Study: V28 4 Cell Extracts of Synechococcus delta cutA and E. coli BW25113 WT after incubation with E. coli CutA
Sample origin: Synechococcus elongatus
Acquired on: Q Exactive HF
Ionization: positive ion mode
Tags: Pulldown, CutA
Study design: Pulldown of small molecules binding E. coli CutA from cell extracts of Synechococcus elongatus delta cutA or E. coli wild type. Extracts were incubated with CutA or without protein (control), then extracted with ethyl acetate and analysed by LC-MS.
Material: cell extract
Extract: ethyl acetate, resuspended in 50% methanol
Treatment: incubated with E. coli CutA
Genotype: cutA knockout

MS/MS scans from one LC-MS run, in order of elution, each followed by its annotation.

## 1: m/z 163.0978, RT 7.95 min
163.0977	25 <C8H11N4+ precursor>
140.0818	13
136.0869	7 <C7H10N3+ (loss of HCN)>
123.0789	4
122.0715	38 <C6H8N3+ (loss of C2H3N)>
98.0715	3
95.0605	2
82.0529	8
81.0452	61 <C4H5N2+ (loss of C4H6N2)>
54.0345	100 <C3H4N+>
What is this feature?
Ion formula C8H11N4+; adduct and structure open.

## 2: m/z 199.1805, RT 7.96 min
199.1801	22 <C11H23N2O+ precursor>
177.1549	4
100.0759	30 <C5H10NO+ (loss of C6H13N)>
83.0861	6 <C6H11+>
74.0970	100 <C4H12N+>
72.0448	6 <C3H6NO+>
Identity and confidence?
Likely formula C11H22N2O ([M+H]+, ion C11H23N2O+). Class: Organic carbonic acids and derivatives.
Possible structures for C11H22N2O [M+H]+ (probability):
  3-cyclohexyl-1,1-diethylurea, CCN(CC)C(=O)NC1CCCCC1: 20%
  not listed: 80%

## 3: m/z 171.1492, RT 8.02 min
171.1491	95 <C9H19N2O+ precursor>
89.0714	100 <C3H9N2O+ (loss of C6H10)>
83.0861	26 <C6H11+ (loss of C3H8N2O)>
73.9071	3
72.0450	94 <C3H6NO+ (loss of C6H13N)>
55.0549	10 <C4H7+>
50.9995	3
What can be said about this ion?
Likely formula C9H18N2O ([M+H]+, ion C9H19N2O+).
Possible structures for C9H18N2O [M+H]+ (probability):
  3-Cyclohexyl-1,1-dimethylurea, CN(C)C(=O)NC1CCCCC1: 28%
  not listed: 72%

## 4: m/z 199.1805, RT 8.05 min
199.1804	29 <C11H23N2O+ precursor>
164.1426	2
117.1392	2
117.1025	3
100.0760	30 <C5H10NO+ (loss of C6H13N)>
83.0860	7 <C6H11+>
74.0970	100 <C4H12N+>
72.0448	6 <C3H6NO+>
69.0701	3
Identity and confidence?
Likely formula C11H22N2O ([M+H]+, ion C11H23N2O+).
Possible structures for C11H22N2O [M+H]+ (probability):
  3-cyclohexyl-1,1-diethylurea, CCN(CC)C(=O)NC1CCCCC1: 20%
  not listed: 80%

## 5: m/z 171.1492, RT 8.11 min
171.1491	89 <C9H19N2O+ precursor>
148.9688	6
121.9574	2
89.0714	100 <C3H9N2O+ (loss of C6H10)>
83.0861	24 <C6H11+ (loss of C3H8N2O)>
72.0450	89 <C3H6NO+ (loss of C6H13N)>
55.0549	7 <C4H7+>
What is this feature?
Likely formula C9H18N2O ([M+H]+, ion C9H19N2O+).
Possible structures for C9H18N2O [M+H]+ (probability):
  3-Cyclohexyl-1,1-dimethylurea, CN(C)C(=O)NC1CCCCC1: 28%
  not listed: 72%

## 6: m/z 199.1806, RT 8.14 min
199.1808	24 <C11H23N2O+ precursor>
100.0761	30 <C5H10NO+ (loss of C6H13N)>
83.0859	5 <C6H11+>
74.0970	100 <C4H12N+>
72.0449	6 <C3H6NO+>
Identity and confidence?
Likely formula C11H22N2O ([M+H]+, ion C11H23N2O+).
Possible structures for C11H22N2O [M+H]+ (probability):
  3-cyclohexyl-1,1-diethylurea, CCN(CC)C(=O)NC1CCCCC1: 20%
  not listed: 80%

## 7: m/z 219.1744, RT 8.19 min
219.1743	100 <C15H23O+ precursor>
203.1429	19 <C14H19O+ (loss of CH4)>
82.9453	11
65.0546	4
Best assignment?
Ion formula C15H23O+; adduct and structure open.

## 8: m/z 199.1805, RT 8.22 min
199.1806	24 <C11H23N2O+ precursor>
117.1024	3
100.0761	27 <C5H10NO+ (loss of C6H13N)>
84.9601	2
83.0862	6 <C6H11+>
74.0970	100 <C4H12N+>
72.0451	6 <C3H6NO+>
Best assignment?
Likely formula C11H22N2O ([M+H]+, ion C11H23N2O+). Class: Organic carbonic acids and derivatives.
Possible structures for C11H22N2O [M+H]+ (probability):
  3-cyclohexyl-1,1-diethylurea, CCN(CC)C(=O)NC1CCCCC1: 20%
  not listed: 80%

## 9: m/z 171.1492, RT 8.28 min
171.1492	92 <C9H19N2O+ precursor>
148.9769	5
147.9450	4
89.0714	100 <C3H9N2O+ (loss of C6H10)>
83.0860	25 <C6H11+ (loss of C3H8N2O)>
72.0450	94 <C3H6NO+ (loss of C6H13N)>
55.0549	10 <C4H7+>
Identity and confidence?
Likely formula C9H18N2O ([M+H]+, ion C9H19N2O+).
Possible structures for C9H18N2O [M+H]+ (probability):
  3-Cyclohexyl-1,1-dimethylurea, CN(C)C(=O)NC1CCCCC1: 28%
  not listed: 72%

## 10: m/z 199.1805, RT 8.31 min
199.1802	27 <C11H23N2O+ precursor>
146.9608	2
117.1023	3
100.0761	30 <C5H10NO+ (loss of C6H13N)>
84.9599	4
83.0859	5 <C6H11+>
74.0970	100 <C4H12N+>
72.0449	7 <C3H6NO+>
Identity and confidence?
Likely formula C11H22N2O ([M+H]+, ion C11H23N2O+).
Possible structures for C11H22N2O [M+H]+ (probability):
  3-cyclohexyl-1,1-diethylurea, CCN(CC)C(=O)NC1CCCCC1: 20%
  not listed: 80%

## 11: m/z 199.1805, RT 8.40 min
199.1805	24 <C11H23N2O+ precursor>
194.9431	2
117.1018	2
100.0760	29 <C5H10NO+ (loss of C6H13N)>
83.0858	4
74.0970	100 <C4H12N+>
72.0448	5 <C3H6NO+>
Identity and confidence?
Likely formula C11H22N2O ([M+H]+, ion C11H23N2O+).
Possible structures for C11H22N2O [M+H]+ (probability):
  3-cyclohexyl-1,1-diethylurea, CCN(CC)C(=O)NC1CCCCC1: 20%
  not listed: 80%

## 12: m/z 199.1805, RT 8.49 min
199.1806	26 <C11H23N2O+ precursor>
194.9422	3
117.1022	2
100.0760	28 <C5H10NO+ (loss of C6H13N)>
83.0859	7 <C6H11+>
74.0970	100 <C4H12N+>
72.0451	7 <C3H6NO+>
What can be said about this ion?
Likely formula C11H22N2O ([M+H]+, ion C11H23N2O+).
Possible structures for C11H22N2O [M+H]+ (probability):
  3-cyclohexyl-1,1-diethylurea, CCN(CC)C(=O)NC1CCCCC1: 20%
  not listed: 80%

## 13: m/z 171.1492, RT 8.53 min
171.1492	91 <C9H19N2O+ precursor>
148.9774	9
147.9448	2
130.9664	2
125.9611	3
107.9508	3
89.9404	2
89.0714	100 <C3H9N2O+ (loss of C6H10)>
83.0860	23 <C6H11+ (loss of C3H8N2O)>
72.0450	90 <C3H6NO+ (loss of C6H13N)>
55.0550	9 <C4H7+>
What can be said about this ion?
Likely formula C9H18N2O ([M+H]+, ion C9H19N2O+).
Possible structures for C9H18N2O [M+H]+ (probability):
  3-Cyclohexyl-1,1-dimethylurea, CN(C)C(=O)NC1CCCCC1: 28%
  not listed: 72%

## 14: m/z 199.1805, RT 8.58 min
199.1803	24 <C11H23N2O+ precursor>
194.9433	4
100.0760	32 <C5H10NO+ (loss of C6H13N)>
83.0860	6 <C6H11+>
74.0970	100 <C4H12N+>
72.0450	7 <C3H6NO+>
55.0549	3
Best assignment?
Likely formula C11H22N2O ([M+H]+, ion C11H23N2O+).
Possible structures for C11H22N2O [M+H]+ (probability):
  3-cyclohexyl-1,1-diethylurea, CCN(CC)C(=O)NC1CCCCC1: 20%
  not listed: 80%

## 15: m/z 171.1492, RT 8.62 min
171.1492	91 <C9H19N2O+ precursor>
148.9764	7
130.9668	2
125.9614	2
107.9502	3
89.9405	3
89.0714	100 <C3H9N2O+ (loss of C6H10)>
83.0861	25 <C6H11+ (loss of C3H8N2O)>
72.0450	96 <C3H6NO+ (loss of C6H13N)>
55.0549	10 <C4H7+>
Which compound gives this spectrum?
Likely formula C9H18N2O ([M+H]+, ion C9H19N2O+).
Possible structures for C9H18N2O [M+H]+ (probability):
  3-Cyclohexyl-1,1-dimethylurea, CN(C)C(=O)NC1CCCCC1: 28%
  not listed: 72%

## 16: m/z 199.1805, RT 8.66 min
199.1801	27 <C11H23N2O+ precursor>
194.9436	4
117.1021	3
100.0760	35 <C5H10NO+ (loss of C6H13N)>
83.0859	6 <C6H11+>
74.0970	100 <C4H12N+>
72.0448	6 <C3H6NO+>
Identity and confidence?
Likely formula C11H22N2O ([M+H]+, ion C11H23N2O+). Class: Organic carbonic acids and derivatives.
Possible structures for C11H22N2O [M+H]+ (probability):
  3-cyclohexyl-1,1-diethylurea, CCN(CC)C(=O)NC1CCCCC1: 20%
  not listed: 80%

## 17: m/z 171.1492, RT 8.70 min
171.1492	91 <C9H19N2O+ precursor>
148.9772	6
89.0714	100 <C3H9N2O+ (loss of C6H10)>
83.0861	23 <C6H11+ (loss of C3H8N2O)>
72.0450	85 <C3H6NO+ (loss of C6H13N)>
55.0550	11 <C4H7+>
What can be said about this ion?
Likely formula C9H18N2O ([M+H]+, ion C9H19N2O+).
Possible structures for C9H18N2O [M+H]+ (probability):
  3-Cyclohexyl-1,1-dimethylurea, CN(C)C(=O)NC1CCCCC1: 28%
  not listed: 72%

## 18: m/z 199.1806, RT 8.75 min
199.1806	25 <C11H23N2O+ precursor>
194.9437	4
117.1022	2
100.0761	32 <C5H10NO+ (loss of C6H13N)>
83.0860	7 <C6H11+>
74.0970	100 <C4H12N+>
72.0449	6 <C3H6NO+>
55.0548	2
Identity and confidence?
Likely formula C11H22N2O ([M+H]+, ion C11H23N2O+).
Possible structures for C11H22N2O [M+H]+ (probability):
  3-cyclohexyl-1,1-diethylurea, CCN(CC)C(=O)NC1CCCCC1: 20%
  not listed: 80%

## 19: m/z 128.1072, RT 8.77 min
128.1072	100 <C7H14NO+ precursor>
111.0920	16
87.0233	4
86.0968	10 <C5H12N+ (loss of C2H2O)>
85.0375	4
83.0861	14 <C6H11+ (loss of CH3NO)>
72.9378	6
72.0812	29 <C4H10N+ (loss of C3H4O)>
70.0654	6 <C4H8N+ (loss of C3H6O)>
69.0706	13 <C5H9+ (loss of C2H5NO)>
60.0451	9 <C2H6NO+ (loss of C5H8)>
58.0294	16 <C2H4NO+ (loss of C5H10)>
55.9351	6
55.0549	15 <C4H7+ (loss of C3H7NO)>
Identity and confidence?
Ion formula C7H14NO+; adduct and structure open.

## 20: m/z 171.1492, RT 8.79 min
171.1492	87 <C9H19N2O+ precursor>
148.9772	5
89.0714	100 <C3H9N2O+ (loss of C6H10)>
83.0861	25 <C6H11+ (loss of C3H8N2O)>
72.0450	81 <C3H6NO+ (loss of C6H13N)>
55.0550	9 <C4H7+>
Annotation?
Likely formula C9H18N2O ([M+H]+, ion C9H19N2O+).
Possible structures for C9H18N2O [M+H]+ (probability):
  3-Cyclohexyl-1,1-dimethylurea, CN(C)C(=O)NC1CCCCC1: 28%
  not listed: 72%

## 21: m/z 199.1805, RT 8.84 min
199.1805	24 <C11H23N2O+ precursor>
194.9430	4
100.0762	25 <C5H10NO+ (loss of C6H13N)>
83.0860	5 <C6H11+>
74.0970	100 <C4H12N+>
72.0451	7 <C3H6NO+>
55.0551	2
What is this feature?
Likely formula C11H22N2O ([M+H]+, ion C11H23N2O+).
Possible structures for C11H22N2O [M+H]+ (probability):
  3-cyclohexyl-1,1-diethylurea, CCN(CC)C(=O)NC1CCCCC1: 20%
  not listed: 80%

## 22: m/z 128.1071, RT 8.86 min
128.1071	100 <C7H14NO+ precursor>
111.0920	22
102.9983	4
98.0406	4
86.0970	8 <C5H12N+ (loss of C2H2O)>
84.9718	4
83.0859	18 <C6H11+ (loss of CH3NO)>
82.0657	4 <C5H8N+ (loss of C2H6O)>
72.0815	40 <C4H10N+ (loss of C3H4O)>
70.0658	5 <C4H8N+ (loss of C3H6O)>
69.0705	12 <C5H9+ (loss of C2H5NO)>
60.0450	13 <C2H6NO+ (loss of C5H8)>
58.0657	5 <C3H8N+ (loss of C4H6O)>
58.0294	19 <C2H4NO+ (loss of C5H10)>
57.0705	4 <C4H9+ (loss of C3H5NO)>
55.9351	5
55.0549	15 <C4H7+ (loss of C3H7NO)>
What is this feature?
Ion formula C7H14NO+; adduct and structure open.
